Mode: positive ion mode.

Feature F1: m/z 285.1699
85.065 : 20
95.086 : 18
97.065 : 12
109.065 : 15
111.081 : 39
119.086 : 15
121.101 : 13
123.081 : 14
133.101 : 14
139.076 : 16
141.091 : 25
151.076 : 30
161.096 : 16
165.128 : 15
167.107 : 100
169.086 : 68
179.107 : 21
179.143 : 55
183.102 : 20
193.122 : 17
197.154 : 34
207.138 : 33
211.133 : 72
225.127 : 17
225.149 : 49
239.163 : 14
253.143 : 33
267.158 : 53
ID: C15H25O5+; most likely C15H24O5 as [M+H]+. No structure assigned. Retention time: 9.9 min.
Assigned peaks: m/z 85.065 C5H9O+ | m/z 95.086 C7H11+ | m/z 97.065 C6H9O+ | m/z 109.065 C7H9O+ | m/z 111.081 C7H11O+ | m/z 119.086 C9H11+ | m/z 121.101 C9H13+ | m/z 123.081 C8H11O+ | m/z 133.101 C10H13+ | m/z 139.076 C8H11O2+ | m/z 141.091 C8H13O2+ | m/z 151.076 C9H11O2+ | m/z 165.128 C11H17O+ | m/z 167.107 C10H15O2+ | m/z 169.086 C9H13O3+ | m/z 179.107 C11H15O2+ | m/z 179.143 C12H19O+ | m/z 183.102 C10H15O3+ | m/z 193.122 C12H17O2+ (C3H8O3 lost) | m/z 197.154 C12H21O2+ (C3H4O3 lost) | m/z 207.138 C13H19O2+ (C2H6O3 lost) | m/z 211.133 C12H19O3+ (C3H6O2 lost) | m/z 225.149 C13H21O3+ (C2H4O2 lost) | m/z 253.143 C14H21O4+ (CH4O lost)

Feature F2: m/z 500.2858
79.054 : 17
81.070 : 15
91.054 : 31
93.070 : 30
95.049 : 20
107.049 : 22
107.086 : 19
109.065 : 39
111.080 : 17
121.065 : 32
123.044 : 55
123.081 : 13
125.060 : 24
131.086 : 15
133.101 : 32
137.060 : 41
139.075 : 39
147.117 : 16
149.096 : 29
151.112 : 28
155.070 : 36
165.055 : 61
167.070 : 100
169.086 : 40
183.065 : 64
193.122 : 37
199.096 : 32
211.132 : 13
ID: C25H42NO9+; most likely C25H38O9 as [M+NH4]+. No structure assigned. Retention time: 9.9 min.
Assigned peaks: m/z 79.054 C6H7+ | m/z 81.070 C6H9+ | m/z 91.054 C7H7+ | m/z 93.070 C7H9+ | m/z 95.049 C6H7O+ | m/z 107.049 C7H7O+ | m/z 107.086 C8H11+ | m/z 109.065 C7H9O+ | m/z 111.080 C7H11O+ | m/z 121.065 C8H9O+ | m/z 123.044 C7H7O2+ | m/z 123.081 C8H11O+ | m/z 125.060 C7H9O2+ | m/z 131.086 C10H11+ | m/z 133.101 C10H13+ | m/z 137.060 C8H9O2+ | m/z 139.075 C8H11O2+ | m/z 147.117 C11H15+ | m/z 149.096 C10H13O+ | m/z 151.112 C10H15O+ | m/z 155.070 C8H11O3+ | m/z 165.055 C9H9O3+ | m/z 167.070 C9H11O3+ | m/z 169.086 C9H13O3+ | m/z 183.065 C9H11O4+ | m/z 193.122 C12H17O2+ | m/z 199.096 C10H15O4+ | m/z 211.132 C12H19O3+

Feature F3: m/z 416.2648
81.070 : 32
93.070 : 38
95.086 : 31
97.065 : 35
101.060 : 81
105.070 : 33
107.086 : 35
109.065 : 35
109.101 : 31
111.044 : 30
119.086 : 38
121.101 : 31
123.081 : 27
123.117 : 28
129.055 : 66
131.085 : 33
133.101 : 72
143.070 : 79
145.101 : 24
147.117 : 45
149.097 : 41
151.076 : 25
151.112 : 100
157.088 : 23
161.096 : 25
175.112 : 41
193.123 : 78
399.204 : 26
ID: Composition C21H38NO7+; not identified further. Retention time: 9.9 min.
Assigned peaks: m/z 81.070 C6H9+ | m/z 93.070 C7H9+ | m/z 95.086 C7H11+ | m/z 97.065 C6H9O+ | m/z 101.060 C5H9O2+ | m/z 105.070 C8H9+ | m/z 107.086 C8H11+ | m/z 109.065 C7H9O+ | m/z 109.101 C8H13+ | m/z 111.044 C6H7O2+ | m/z 119.086 C9H11+ | m/z 121.101 C9H13+ | m/z 123.081 C8H11O+ | m/z 123.117 C9H15+ | m/z 129.055 C6H9O3+ | m/z 131.085 C10H11+ | m/z 133.101 C10H13+ | m/z 143.070 C7H11O3+ | m/z 145.101 C11H13+ | m/z 147.117 C11H15+ | m/z 149.097 C10H13O+ | m/z 151.076 C9H11O2+ | m/z 151.112 C10H15O+ | m/z 157.088 C11H11N+• | m/z 161.096 C11H13O+ | m/z 175.112 C12H15O+ | m/z 193.123 C12H17O2+

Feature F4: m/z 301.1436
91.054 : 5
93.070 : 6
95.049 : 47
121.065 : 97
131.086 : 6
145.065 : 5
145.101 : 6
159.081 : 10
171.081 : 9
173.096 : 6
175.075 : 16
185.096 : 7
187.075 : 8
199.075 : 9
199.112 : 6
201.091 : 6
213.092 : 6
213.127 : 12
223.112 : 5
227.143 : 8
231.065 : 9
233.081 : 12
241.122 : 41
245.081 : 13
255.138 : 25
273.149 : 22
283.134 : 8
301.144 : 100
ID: Composition C18H21O4+; not identified further. Retention time: 9.9 min.
Assigned peaks: m/z 91.054 C7H7+ | m/z 93.070 C7H9+ | m/z 95.049 C6H7O+ | m/z 121.065 C8H9O+ | m/z 131.086 C10H11+ | m/z 145.065 C10H9O+ | m/z 145.101 C11H13+ | m/z 159.081 C11H11O+ | m/z 171.081 C12H11O+ | m/z 173.096 C12H13O+ | m/z 175.075 C11H11O2+ | m/z 185.096 C13H13O+ | m/z 187.075 C12H11O2+ | m/z 199.075 C13H11O2+ | m/z 199.112 C14H15O+ | m/z 201.091 C13H13O2+ | m/z 213.092 C14H13O2+ (C4H8O2 lost) | m/z 213.127 C15H17O+ (C3H4O3 lost) | m/z 223.112 C16H15O+ (C2H6O3 lost) | m/z 227.143 C16H19O+ (C2H2O3 lost) | m/z 231.065 C13H11O4+ (C5H10 lost) | m/z 233.081 C13H13O4+ (C5H8 lost) | m/z 241.122 C16H17O2+ (C2H4O2 lost) | m/z 245.081 C14H13O4+ (C4H8 lost) | m/z 255.138 C17H19O2+ (CH2O2 lost) | m/z 273.149 C17H21O3+ (CO lost) | m/z 283.134 C18H19O3+ (H2O lost) | m/z 301.144 C18H21O4+ (precursor)

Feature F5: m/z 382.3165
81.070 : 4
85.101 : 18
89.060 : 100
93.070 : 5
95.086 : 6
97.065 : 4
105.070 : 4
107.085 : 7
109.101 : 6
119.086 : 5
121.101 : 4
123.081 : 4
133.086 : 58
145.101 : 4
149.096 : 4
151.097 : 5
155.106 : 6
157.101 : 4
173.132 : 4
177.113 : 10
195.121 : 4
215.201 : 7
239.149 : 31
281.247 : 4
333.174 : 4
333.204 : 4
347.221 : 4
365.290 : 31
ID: C19H44NO6+; most likely C19H40O6 as [M+NH4]+. No structure assigned. Likely class: Organooxygen compounds. Retention time: 9.9 min.
Assigned peaks: m/z 81.070 C6H9+ | m/z 85.101 C6H13+ | m/z 89.060 C4H9O2+ | m/z 93.070 C7H9+ | m/z 95.086 C7H11+ | m/z 97.065 C6H9O+ | m/z 105.070 C8H9+ | m/z 107.085 C8H11+ | m/z 109.101 C8H13+ | m/z 119.086 C9H11+ | m/z 121.101 C9H13+ | m/z 133.086 C6H13O3+ | m/z 149.096 C10H13O+ | m/z 151.097 C6H15O4+ | m/z 155.106 C9H15O2+ | m/z 177.113 C8H17O4+ | m/z 239.149 C10H23O6+ | m/z 281.247 C18H33O2+ | m/z 365.290 C19H41O6+ (NH3 lost)
Chance of each structure for C19H40O6 [M+NH4]+: 0.30 3,6,9,12,15-Pentaoxatetracosan-1-ol, CCCCCCCCCOCCOCCOCCOCCOCCO | 0.05 CC(C)CCCCCCOCCOCCOCCOCCOCCO | 0.03 CCCCCC(C)CCOCCOCCOCCOCCOCCO | 0.62 other

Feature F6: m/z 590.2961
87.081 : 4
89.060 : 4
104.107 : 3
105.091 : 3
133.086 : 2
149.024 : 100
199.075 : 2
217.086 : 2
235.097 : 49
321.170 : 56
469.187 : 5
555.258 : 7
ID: C31H44NO10+; most likely C31H40O10 as [M+NH4]+. No structure assigned. Retention time: 9.9 min.
Assigned peaks: m/z 149.024 C8H5O3+ | m/z 235.097 C13H15O4+ | m/z 321.170 C18H25O5+
Chance of each structure for C31H40O10 [M+NH4]+: 0.13 CC(C)(CO)COC(=O)c1ccc(C(=O)OCC(C)(C)COC(=O)c2ccc(C(=O)OCC(C)(C)CO)cc2)cc1 (in silico) | 0.87 other

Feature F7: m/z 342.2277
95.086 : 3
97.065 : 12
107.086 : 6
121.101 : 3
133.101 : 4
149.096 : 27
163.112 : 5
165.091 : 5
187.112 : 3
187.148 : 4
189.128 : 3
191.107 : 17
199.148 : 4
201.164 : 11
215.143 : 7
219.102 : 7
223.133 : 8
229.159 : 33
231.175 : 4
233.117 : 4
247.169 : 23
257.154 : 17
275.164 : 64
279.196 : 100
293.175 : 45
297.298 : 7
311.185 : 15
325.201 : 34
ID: C18H32NO5+; most likely C18H28O5 as [M+NH4]+. No structure assigned. Retention time: 9.9 min.
Assigned peaks: m/z 97.065 C6H9O+ | m/z 107.086 C8H11+ | m/z 149.096 C10H13O+ | m/z 163.112 C11H15O+ | m/z 165.091 C10H13O2+ | m/z 187.148 C14H19+ | m/z 201.164 C15H21+ | m/z 215.143 C15H19O+ | m/z 223.133 C13H19O3+ | m/z 229.159 C16H21O+ | m/z 231.175 C16H23O+ | m/z 247.169 C16H23O2+ (C2H9NO3 lost) | m/z 257.154 C17H21O2+ (CH11NO3 lost) | m/z 275.164 C17H23O3+ (CH9NO2 lost) | m/z 279.196 C17H27O3+ (CH5NO2 lost) | m/z 293.175 C17H25O4+ (CH7NO lost) | m/z 311.185 C17H27O5+ (CH5N lost) | m/z 325.201 C18H29O5+ (NH3 lost)

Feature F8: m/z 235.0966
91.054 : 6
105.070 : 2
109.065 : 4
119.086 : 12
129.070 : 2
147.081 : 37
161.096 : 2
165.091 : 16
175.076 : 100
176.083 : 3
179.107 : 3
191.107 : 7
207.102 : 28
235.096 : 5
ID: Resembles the [M+H]+ spectrum of 5-Methylmellein (Cc1ccc(O)c2c1CC(C)OC2=O, m/z 193.0859); the precursor differs by +C2H2O. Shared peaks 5, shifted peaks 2. That gives C13H14O4 ([M+H]+). Suggests an acetyl group added. The scaffold is a hypothesis. May be an in-source fragment of F6. Retention time: 9.9 min.
Assigned peaks: m/z 91.054 C7H7+ | m/z 119.086 C9H11+ | m/z 129.070 C10H9+ | m/z 147.081 C10H11O+ (C3H4O3 lost) | m/z 161.096 C11H13O+ (C2H2O3 lost) | m/z 165.091 C10H13O2+ (C3H2O2 lost) | m/z 175.076 C11H11O2+ (C2H4O2 lost) | m/z 207.102 C12H15O3+ (CO lost) | m/z 235.096 C13H15O4+ (precursor)

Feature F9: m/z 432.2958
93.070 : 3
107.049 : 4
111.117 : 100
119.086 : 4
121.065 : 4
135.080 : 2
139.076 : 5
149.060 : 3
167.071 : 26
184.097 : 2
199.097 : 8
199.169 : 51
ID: C22H42NO7+; most likely C22H38O7 as [M+NH4]+. No structure assigned. Retention time: 9.9 min.
Assigned peaks: m/z 107.049 C7H7O+ | m/z 111.117 C8H15+ | m/z 121.065 C8H9O+ | m/z 139.076 C8H11O2+ | m/z 167.071 C9H11O3+ | m/z 199.097 C10H15O4+ | m/z 199.169 C12H23O2+

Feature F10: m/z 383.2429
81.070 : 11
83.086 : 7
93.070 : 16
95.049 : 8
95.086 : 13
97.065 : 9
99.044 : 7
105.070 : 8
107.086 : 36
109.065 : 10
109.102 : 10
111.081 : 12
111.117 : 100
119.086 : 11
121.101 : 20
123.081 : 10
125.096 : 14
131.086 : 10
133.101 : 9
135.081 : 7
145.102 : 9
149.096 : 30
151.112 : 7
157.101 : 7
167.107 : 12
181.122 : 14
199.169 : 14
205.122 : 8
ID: Composition C21H35O6+; not identified further. Retention time: 10.0 min.
Assigned peaks: m/z 81.070 C6H9+ | m/z 83.086 C6H11+ | m/z 93.070 C7H9+ | m/z 95.049 C6H7O+ | m/z 95.086 C7H11+ | m/z 97.065 C6H9O+ | m/z 99.044 C5H7O2+ | m/z 105.070 C8H9+ | m/z 107.086 C8H11+ | m/z 109.065 C7H9O+ | m/z 109.102 C8H13+ | m/z 111.081 C7H11O+ | m/z 111.117 C8H15+ | m/z 119.086 C9H11+ | m/z 121.101 C9H13+ | m/z 123.081 C8H11O+ | m/z 125.096 C8H13O+ | m/z 131.086 C10H11+ | m/z 133.101 C10H13+ | m/z 135.081 C9H11O+ | m/z 145.102 C11H13+ | m/z 149.096 C10H13O+ | m/z 151.112 C10H15O+ | m/z 157.101 C12H13+ | m/z 167.107 C10H15O2+ | m/z 181.122 C11H17O2+ | m/z 199.169 C12H23O2+ | m/z 205.122 C13H17O2+

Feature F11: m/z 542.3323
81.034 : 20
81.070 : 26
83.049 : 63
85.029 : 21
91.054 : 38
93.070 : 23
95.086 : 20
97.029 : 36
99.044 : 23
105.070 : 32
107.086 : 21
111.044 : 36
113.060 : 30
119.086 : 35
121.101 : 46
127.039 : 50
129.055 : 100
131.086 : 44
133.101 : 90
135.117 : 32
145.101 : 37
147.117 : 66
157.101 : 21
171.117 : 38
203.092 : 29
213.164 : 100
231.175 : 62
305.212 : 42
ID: C28H48NO9+; most likely C28H44O9 as [M+NH4]+. No structure assigned. Retention time: 10.0 min.
Assigned peaks: m/z 81.034 C5H5O+ | m/z 81.070 C6H9+ | m/z 83.049 C5H7O+ | m/z 85.029 C4H5O2+ | m/z 91.054 C7H7+ | m/z 93.070 C7H9+ | m/z 95.086 C7H11+ | m/z 97.029 C5H5O2+ | m/z 99.044 C5H7O2+ | m/z 105.070 C8H9+ | m/z 107.086 C8H11+ | m/z 111.044 C6H7O2+ | m/z 113.060 C6H9O2+ | m/z 119.086 C9H11+ | m/z 121.101 C9H13+ | m/z 127.039 C6H7O3+ | m/z 129.055 C6H9O3+ | m/z 131.086 C10H11+ | m/z 133.101 C10H13+ | m/z 135.117 C10H15+ | m/z 145.101 C11H13+ | m/z 147.117 C11H15+ | m/z 157.101 C12H13+ | m/z 171.117 C13H15+ | m/z 203.092 C9H15O5+ | m/z 213.164 C16H21+ | m/z 231.175 C16H23O+ | m/z 305.212 C19H29O3+

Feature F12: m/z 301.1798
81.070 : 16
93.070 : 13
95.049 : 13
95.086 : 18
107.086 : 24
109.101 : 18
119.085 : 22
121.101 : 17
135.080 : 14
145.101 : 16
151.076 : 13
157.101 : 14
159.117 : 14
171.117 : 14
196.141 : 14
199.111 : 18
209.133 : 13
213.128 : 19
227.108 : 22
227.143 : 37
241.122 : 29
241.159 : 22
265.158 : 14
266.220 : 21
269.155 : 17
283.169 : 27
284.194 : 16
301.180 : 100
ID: Composition C19H25O3+; not identified further. Possibly formed in the source. Retention time: 10.0 min.
Assigned peaks: m/z 81.070 C6H9+ | m/z 93.070 C7H9+ | m/z 95.049 C6H7O+ | m/z 95.086 C7H11+ | m/z 107.086 C8H11+ | m/z 109.101 C8H13+ | m/z 119.085 C9H11+ | m/z 121.101 C9H13+ | m/z 135.080 C9H11O+ | m/z 145.101 C11H13+ | m/z 151.076 C9H11O2+ | m/z 157.101 C12H13+ | m/z 159.117 C12H15+ | m/z 171.117 C13H15+ | m/z 199.111 C14H15O+ | m/z 209.133 C16H17+ (C3H8O3 lost) | m/z 213.128 C15H17O+ (C4H8O2 lost) | m/z 227.143 C16H19O+ (C3H6O2 lost) | m/z 241.122 C16H17O2+ (C3H8O lost) | m/z 241.159 C17H21O+ (C2H4O2 lost) | m/z 265.158 C19H21O+ (2 H2O lost) | m/z 269.155 C18H21O2+ (CH4O lost) | m/z 283.169 C19H23O2+ (H2O lost) | m/z 301.180 C19H25O3+ (precursor)

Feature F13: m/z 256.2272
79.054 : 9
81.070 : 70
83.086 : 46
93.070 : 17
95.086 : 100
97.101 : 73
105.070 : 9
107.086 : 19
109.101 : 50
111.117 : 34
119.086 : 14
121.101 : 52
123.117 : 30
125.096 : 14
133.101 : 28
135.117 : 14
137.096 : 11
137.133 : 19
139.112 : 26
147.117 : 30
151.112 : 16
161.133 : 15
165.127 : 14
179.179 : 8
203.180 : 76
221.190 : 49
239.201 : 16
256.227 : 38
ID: Composition C15H30NO2+; not identified further. Retention time: 10.0 min.
Assigned peaks: m/z 79.054 C6H7+ | m/z 81.070 C6H9+ | m/z 83.086 C6H11+ | m/z 93.070 C7H9+ | m/z 95.086 C7H11+ | m/z 97.101 C7H13+ | m/z 105.070 C8H9+ | m/z 107.086 C8H11+ | m/z 109.101 C8H13+ | m/z 111.117 C8H15+ | m/z 119.086 C9H11+ | m/z 121.101 C9H13+ | m/z 123.117 C9H15+ | m/z 125.096 C8H13O+ | m/z 133.101 C10H13+ | m/z 135.117 C10H15+ | m/z 137.096 C9H13O+ | m/z 137.133 C10H17+ | m/z 139.112 C9H15O+ | m/z 161.133 C12H17+ (C3H13NO2 lost) | m/z 179.179 C13H23+ (C2H7NO2 lost) | m/z 203.180 C15H23+ (2 H2O + NH3 lost) | m/z 221.190 C15H25O+ (H2O + NH3 lost) | m/z 239.201 C15H27O2+ (NH3 lost) | m/z 256.227 C15H30NO2+ (precursor)

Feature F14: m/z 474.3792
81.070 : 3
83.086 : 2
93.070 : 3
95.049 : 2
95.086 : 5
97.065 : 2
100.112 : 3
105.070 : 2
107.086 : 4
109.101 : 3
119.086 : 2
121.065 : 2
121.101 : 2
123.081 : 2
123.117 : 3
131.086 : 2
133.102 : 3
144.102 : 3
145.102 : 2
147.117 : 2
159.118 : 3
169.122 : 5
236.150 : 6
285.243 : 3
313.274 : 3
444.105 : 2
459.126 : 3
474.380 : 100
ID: Lipid: LDGTS 16:0 (C26H51NO6, [M+H]+). Retention time: 10.0 min.
Assigned peaks: m/z 81.070 C6H9+ | m/z 83.086 C6H11+ | m/z 93.070 C7H9+ | m/z 95.049 C6H7O+ | m/z 95.086 C7H11+ | m/z 97.065 C6H9O+ | m/z 100.112 C6H14N+ | m/z 105.070 C8H9+ | m/z 107.086 C8H11+ | m/z 109.101 C8H13+ | m/z 119.086 C9H11+ | m/z 121.065 C8H9O+ | m/z 121.101 C9H13+ | m/z 123.081 C8H11O+ | m/z 123.117 C9H15+ | m/z 131.086 C10H11+ | m/z 133.102 C10H13+ | m/z 144.102 C7H14NO2+ | m/z 145.102 C11H13+ | m/z 147.117 C11H15+ | m/z 159.118 C12H15+ | m/z 169.122 C10H17O2+ | m/z 236.150 C10H22NO5+ | m/z 285.243 C17H33O3+ | m/z 313.274 C19H37O3+ | m/z 474.380 C26H52NO6+ (precursor)

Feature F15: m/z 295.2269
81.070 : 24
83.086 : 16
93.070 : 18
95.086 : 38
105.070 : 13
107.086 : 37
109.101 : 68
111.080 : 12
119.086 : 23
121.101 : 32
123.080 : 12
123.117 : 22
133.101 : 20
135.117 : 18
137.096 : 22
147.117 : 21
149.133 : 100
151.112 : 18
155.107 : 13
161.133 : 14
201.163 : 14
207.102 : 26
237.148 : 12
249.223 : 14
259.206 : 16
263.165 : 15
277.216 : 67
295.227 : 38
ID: Composition C18H31O3+; not identified further. Retention time: 10.0 min.
Assigned peaks: m/z 81.070 C6H9+ | m/z 83.086 C6H11+ | m/z 93.070 C7H9+ | m/z 95.086 C7H11+ | m/z 105.070 C8H9+ | m/z 107.086 C8H11+ | m/z 109.101 C8H13+ | m/z 111.080 C7H11O+ | m/z 119.086 C9H11+ | m/z 121.101 C9H13+ | m/z 123.080 C8H11O+ | m/z 123.117 C9H15+ | m/z 133.101 C10H13+ | m/z 135.117 C10H15+ | m/z 137.096 C9H13O+ | m/z 147.117 C11H15+ | m/z 149.133 C11H17+ | m/z 151.112 C10H15O+ | m/z 155.107 C9H15O2+ | m/z 161.133 C12H17+ | m/z 201.163 C15H21+ (C3H10O3 lost) | m/z 237.148 C14H21O3+ (C4H10 lost) | m/z 259.206 C18H27O+ (2 H2O lost) | m/z 277.216 C18H29O2+ (H2O lost) | m/z 295.227 C18H31O3+ (precursor)

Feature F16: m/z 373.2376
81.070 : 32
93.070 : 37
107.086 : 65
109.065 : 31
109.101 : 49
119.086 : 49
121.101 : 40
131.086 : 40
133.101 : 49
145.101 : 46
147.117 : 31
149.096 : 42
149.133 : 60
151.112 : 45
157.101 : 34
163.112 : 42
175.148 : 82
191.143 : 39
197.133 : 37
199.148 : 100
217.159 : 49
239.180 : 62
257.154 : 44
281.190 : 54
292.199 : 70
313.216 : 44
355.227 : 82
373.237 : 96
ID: Composition C23H33O4+; not identified further. Retention time: 10.1 min.
Assigned peaks: m/z 81.070 C6H9+ | m/z 93.070 C7H9+ | m/z 107.086 C8H11+ | m/z 109.065 C7H9O+ | m/z 109.101 C8H13+ | m/z 119.086 C9H11+ | m/z 121.101 C9H13+ | m/z 131.086 C10H11+ | m/z 133.101 C10H13+ | m/z 145.101 C11H13+ | m/z 147.117 C11H15+ | m/z 149.096 C10H13O+ | m/z 149.133 C11H17+ | m/z 151.112 C10H15O+ | m/z 157.101 C12H13+ | m/z 163.112 C11H15O+ | m/z 175.148 C13H19+ | m/z 191.143 C13H19O+ | m/z 197.133 C15H17+ | m/z 199.148 C15H19+ | m/z 217.159 C15H21O+ | m/z 239.180 C18H23+ | m/z 257.154 C17H21O2+ | m/z 281.190 C20H25O+ (C3H8O3 lost) | m/z 313.216 C21H29O2+ (C2H4O2 lost) | m/z 355.227 C23H31O3+ (H2O lost) | m/z 373.237 C23H33O4+ (precursor)

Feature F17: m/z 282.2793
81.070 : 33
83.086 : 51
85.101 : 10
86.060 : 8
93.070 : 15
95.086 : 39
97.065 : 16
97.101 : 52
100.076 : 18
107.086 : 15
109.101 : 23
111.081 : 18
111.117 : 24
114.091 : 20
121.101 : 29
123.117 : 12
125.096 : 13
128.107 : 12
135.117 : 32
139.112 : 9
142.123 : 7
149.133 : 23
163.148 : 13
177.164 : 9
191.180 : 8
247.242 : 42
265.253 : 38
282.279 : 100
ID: Composition C18H36NO+; not identified further. Retention time: 10.1 min.
Assigned peaks: m/z 81.070 C6H9+ | m/z 83.086 C6H11+ | m/z 85.101 C6H13+ | m/z 86.060 C4H8NO+ | m/z 93.070 C7H9+ | m/z 95.086 C7H11+ | m/z 97.065 C6H9O+ | m/z 97.101 C7H13+ | m/z 100.076 C5H10NO+ | m/z 107.086 C8H11+ | m/z 109.101 C8H13+ | m/z 111.081 C7H11O+ | m/z 111.117 C8H15+ | m/z 114.091 C6H12NO+ | m/z 121.101 C9H13+ | m/z 123.117 C9H15+ | m/z 125.096 C8H13O+ | m/z 128.107 C7H14NO+ | m/z 135.117 C10H15+ | m/z 139.112 C9H15O+ | m/z 142.123 C8H16NO+ | m/z 149.133 C11H17+ | m/z 247.242 C18H31+ (H2O + NH3 lost) | m/z 265.253 C18H33O+ (NH3 lost) | m/z 282.279 C18H36NO+ (precursor)

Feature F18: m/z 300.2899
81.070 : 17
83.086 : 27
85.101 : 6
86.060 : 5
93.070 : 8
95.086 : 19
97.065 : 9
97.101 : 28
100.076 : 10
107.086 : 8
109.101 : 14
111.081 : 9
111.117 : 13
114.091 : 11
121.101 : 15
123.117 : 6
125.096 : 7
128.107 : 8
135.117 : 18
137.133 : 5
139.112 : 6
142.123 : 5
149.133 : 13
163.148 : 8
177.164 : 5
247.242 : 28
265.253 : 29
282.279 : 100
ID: Composition C18H38NO2+; not identified further. Retention time: 10.1 min.
Assigned peaks: m/z 81.070 C6H9+ | m/z 83.086 C6H11+ | m/z 85.101 C6H13+ | m/z 86.060 C4H8NO+ | m/z 93.070 C7H9+ | m/z 95.086 C7H11+ | m/z 97.065 C6H9O+ | m/z 97.101 C7H13+ | m/z 100.076 C5H10NO+ | m/z 107.086 C8H11+ | m/z 109.101 C8H13+ | m/z 111.081 C7H11O+ | m/z 111.117 C8H15+ | m/z 114.091 C6H12NO+ | m/z 121.101 C9H13+ | m/z 123.117 C9H15+ | m/z 125.096 C8H13O+ | m/z 128.107 C7H14NO+ | m/z 135.117 C10H15+ | m/z 137.133 C10H17+ | m/z 139.112 C9H15O+ | m/z 142.123 C8H16NO+ | m/z 149.133 C11H17+ | m/z 163.148 C12H19+ | m/z 247.242 C18H31+ (2 H2O + NH3 lost) | m/z 265.253 C18H33O+ (H2O + NH3 lost) | m/z 282.279 C18H36NO+ (H2O lost)

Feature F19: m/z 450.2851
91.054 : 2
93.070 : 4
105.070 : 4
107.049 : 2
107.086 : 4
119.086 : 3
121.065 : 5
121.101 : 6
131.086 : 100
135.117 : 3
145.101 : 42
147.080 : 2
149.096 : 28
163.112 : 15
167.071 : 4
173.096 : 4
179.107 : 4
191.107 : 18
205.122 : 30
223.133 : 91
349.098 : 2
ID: Composition C25H40NO6+; not identified further. Retention time: 10.1 min.
Assigned peaks: m/z 105.070 C8H9+ | m/z 107.086 C8H11+ | m/z 121.065 C8H9O+ | m/z 121.101 C9H13+ | m/z 131.086 C10H11+ | m/z 145.101 C11H13+ | m/z 149.096 C10H13O+ | m/z 163.112 C11H15O+ | m/z 191.107 C12H15O2+ | m/z 205.122 C13H17O2+ | m/z 223.133 C13H19O3+

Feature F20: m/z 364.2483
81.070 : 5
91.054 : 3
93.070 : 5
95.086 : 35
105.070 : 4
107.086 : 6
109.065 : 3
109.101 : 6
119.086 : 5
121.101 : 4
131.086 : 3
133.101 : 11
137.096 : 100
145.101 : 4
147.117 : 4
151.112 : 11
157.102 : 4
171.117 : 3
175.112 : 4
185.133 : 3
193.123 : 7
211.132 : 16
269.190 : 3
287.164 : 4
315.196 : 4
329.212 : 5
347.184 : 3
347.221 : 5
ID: Composition C21H34NO4+; not identified further. Retention time: 10.1 min.
Assigned peaks: m/z 81.070 C6H9+ | m/z 93.070 C7H9+ | m/z 95.086 C7H11+ | m/z 105.070 C8H9+ | m/z 107.086 C8H11+ | m/z 109.101 C8H13+ | m/z 119.086 C9H11+ | m/z 133.101 C10H13+ | m/z 137.096 C9H13O+ | m/z 151.112 C10H15O+ | m/z 193.123 C12H17O2+ | m/z 211.132 C12H19O3+ | m/z 315.196 C20H27O3+ (CH7NO lost) | m/z 329.212 C21H29O3+ (H2O + NH3 lost)

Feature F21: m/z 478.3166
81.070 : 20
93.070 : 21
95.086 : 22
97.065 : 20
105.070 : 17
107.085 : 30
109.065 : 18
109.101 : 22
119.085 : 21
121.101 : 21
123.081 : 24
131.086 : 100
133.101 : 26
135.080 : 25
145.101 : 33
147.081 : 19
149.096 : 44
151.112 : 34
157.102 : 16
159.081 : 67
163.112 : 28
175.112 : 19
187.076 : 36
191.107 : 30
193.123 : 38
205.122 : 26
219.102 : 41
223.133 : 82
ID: Composition C27H44NO6+; not identified further. Retention time: 10.1 min.
Assigned peaks: m/z 81.070 C6H9+ | m/z 93.070 C7H9+ | m/z 95.086 C7H11+ | m/z 97.065 C6H9O+ | m/z 105.070 C8H9+ | m/z 107.085 C8H11+ | m/z 109.065 C7H9O+ | m/z 109.101 C8H13+ | m/z 119.085 C9H11+ | m/z 121.101 C9H13+ | m/z 123.081 C8H11O+ | m/z 131.086 C10H11+ | m/z 133.101 C10H13+ | m/z 135.080 C9H11O+ | m/z 145.101 C11H13+ | m/z 147.081 C10H11O+ | m/z 149.096 C10H13O+ | m/z 151.112 C10H15O+ | m/z 157.102 C12H13+ | m/z 159.081 C11H11O+ | m/z 163.112 C11H15O+ | m/z 175.112 C12H15O+ | m/z 187.076 C12H11O2+ | m/z 191.107 C12H15O2+ | m/z 193.123 C12H17O2+ | m/z 205.122 C13H17O2+ | m/z 219.102 C13H15O3+ | m/z 223.133 C13H19O3+

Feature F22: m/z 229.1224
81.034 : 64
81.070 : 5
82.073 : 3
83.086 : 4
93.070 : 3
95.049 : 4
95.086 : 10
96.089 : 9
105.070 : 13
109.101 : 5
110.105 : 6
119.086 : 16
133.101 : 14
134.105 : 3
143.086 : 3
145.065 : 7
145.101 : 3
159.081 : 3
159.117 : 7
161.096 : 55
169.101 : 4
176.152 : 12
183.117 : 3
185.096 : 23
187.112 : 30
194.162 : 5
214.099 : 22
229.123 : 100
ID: Composition C15H17O2+; not identified further. Retention time: 10.1 min.
Assigned peaks: m/z 81.034 C5H5O+ | m/z 81.070 C6H9+ | m/z 83.086 C6H11+ | m/z 93.070 C7H9+ | m/z 95.049 C6H7O+ | m/z 95.086 C7H11+ | m/z 105.070 C8H9+ | m/z 109.101 C8H13+ | m/z 119.086 C9H11+ | m/z 133.101 C10H13+ (C5H4O2 lost) | m/z 143.086 C11H11+ (C4H6O2 lost) | m/z 145.065 C10H9O+ (C5H8O lost) | m/z 145.101 C11H13+ (C4H4O2 lost) | m/z 159.081 C11H11O+ (C4H6O lost) | m/z 159.117 C12H15+ (C3H2O2 lost) | m/z 161.096 C11H13O+ (C4H4O lost) | m/z 169.101 C13H13+ (C2H4O2 lost) | m/z 183.117 C14H15+ (CH2O2 lost) | m/z 185.096 C13H13O+ (C2H4O lost) | m/z 187.112 C13H15O+ (C2H2O lost) | m/z 214.099 C14H14O2+• | m/z 229.123 C15H17O2+ (precursor)

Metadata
Source given for the study: Ocean Environmental Samples
Mass spectrometer: Q Exactive
Method: Q Exactive
Setting: ocean, CCE P2107 cruise
Project: 220420 CCEP2107JA EnvMetabOrbi
Tags: Ocean
Accession: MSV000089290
